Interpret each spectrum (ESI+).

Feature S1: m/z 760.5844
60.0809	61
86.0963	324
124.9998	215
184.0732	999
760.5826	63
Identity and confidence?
phosphatidylcholine; PC 34:1; C42H82NO8P; [M+H]+. Retention 487 s.
Fragment ions: 60.0809 = C3H10N+; 86.0963 = C5H12N+; 124.9998 = C2H6O4P+; 184.0732 = C5H15NO4P+; 760.5826 = C42H83NO8P+ precursor

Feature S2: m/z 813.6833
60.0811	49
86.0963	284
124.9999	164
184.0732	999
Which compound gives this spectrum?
Lipid: SM 42:2;O2 (C47H93N2O6P, [M+H]+). Retention 487 s.
Fragment ions: 60.0811 = C3H10N+; 86.0963 = C5H12N+; 124.9999 = C2H6O4P+; 184.0732 = C5H15NO4P+

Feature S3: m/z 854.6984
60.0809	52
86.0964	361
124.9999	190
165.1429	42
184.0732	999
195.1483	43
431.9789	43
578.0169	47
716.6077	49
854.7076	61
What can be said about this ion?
ether phosphatidylcholine; PC O-42:3; C50H96NO7P; [M+H]+. Retention 487 s.
Fragment ions: 60.0809 = C3H10N+; 86.0964 = C5H12N+; 124.9999 = C2H6O4P+; 184.0732 = C5H15NO4P+; 854.7076 = C50H97NO7P+ precursor

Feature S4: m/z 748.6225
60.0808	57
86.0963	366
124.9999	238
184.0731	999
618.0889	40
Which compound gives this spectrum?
Level 3: PC O-34:0 | C42H86NO7P | [M+H]+. Retention 487 s.
Fragment ions: 60.0808 = C3H10N+; 86.0963 = C5H12N+; 124.9999 = C2H6O4P+; 184.0731 = C5H15NO4P+

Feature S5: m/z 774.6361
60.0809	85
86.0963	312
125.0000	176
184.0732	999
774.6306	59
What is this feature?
[M+H]+ of PC O-36:1, C44H88NO7P (rule-based lipid annotation). Retention 488 s.
Fragment ions: 60.0809 = C3H10N+; 86.0963 = C5H12N+; 125.0000 = C2H6O4P+; 184.0732 = C5H15NO4P+; 774.6306 = C44H89NO7P+ precursor

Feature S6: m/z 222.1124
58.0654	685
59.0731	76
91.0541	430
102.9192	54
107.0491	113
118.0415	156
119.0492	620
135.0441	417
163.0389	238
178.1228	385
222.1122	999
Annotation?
The ion is C12H16NO3+. (p = 1.00). Retention 489 s.
Fragment ions: 58.0654 = C3H8N+ loss of C9H8O3; 91.0541 = C7H7+ loss of C5H9NO3; 107.0491 = C7H7O+ loss of C5H9NO2; 118.0415 = C8H6O+•; 119.0492 = C8H7O+ loss of C4H9NO2; 135.0441 = C8H7O2+ loss of C4H9NO; 163.0389 = C9H7O3+ loss of C3H9N; 178.1228 = C11H16NO+ loss of CO2; 222.1122 = C12H16NO3+ precursor

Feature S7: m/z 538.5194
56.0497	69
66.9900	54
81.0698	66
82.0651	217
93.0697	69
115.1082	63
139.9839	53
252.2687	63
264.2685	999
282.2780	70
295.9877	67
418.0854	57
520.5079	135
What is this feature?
ceramide; Cer 18:1;O2/16:0; C34H67NO3; [M+H]+. Double-bond positions are not determined. Retention 489 s.
Fragment ions: 56.0497 = C3H6N+; 81.0698 = C6H9+; 82.0651 = C5H8N+; 93.0697 = C7H9+; 252.2687 = C17H34N+; 264.2685 = C18H34N+; 520.5079 = C34H66NO2+ loss of H2O

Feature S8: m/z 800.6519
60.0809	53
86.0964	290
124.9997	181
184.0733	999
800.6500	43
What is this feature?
ether phosphatidylcholine; PC O-38:2; C46H90NO7P; [M+H]+. Retention 490 s.
Fragment ions: 60.0809 = C3H10N+; 86.0964 = C5H12N+; 124.9997 = C2H6O4P+; 184.0733 = C5H15NO4P+; 800.6500 = C46H91NO7P+ precursor

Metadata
Organism or sample type: Homo sapiens
Mass spectrometer: Q Exactive
Treatment: after Trikafta
Clinical group: cystic fibrosis
Data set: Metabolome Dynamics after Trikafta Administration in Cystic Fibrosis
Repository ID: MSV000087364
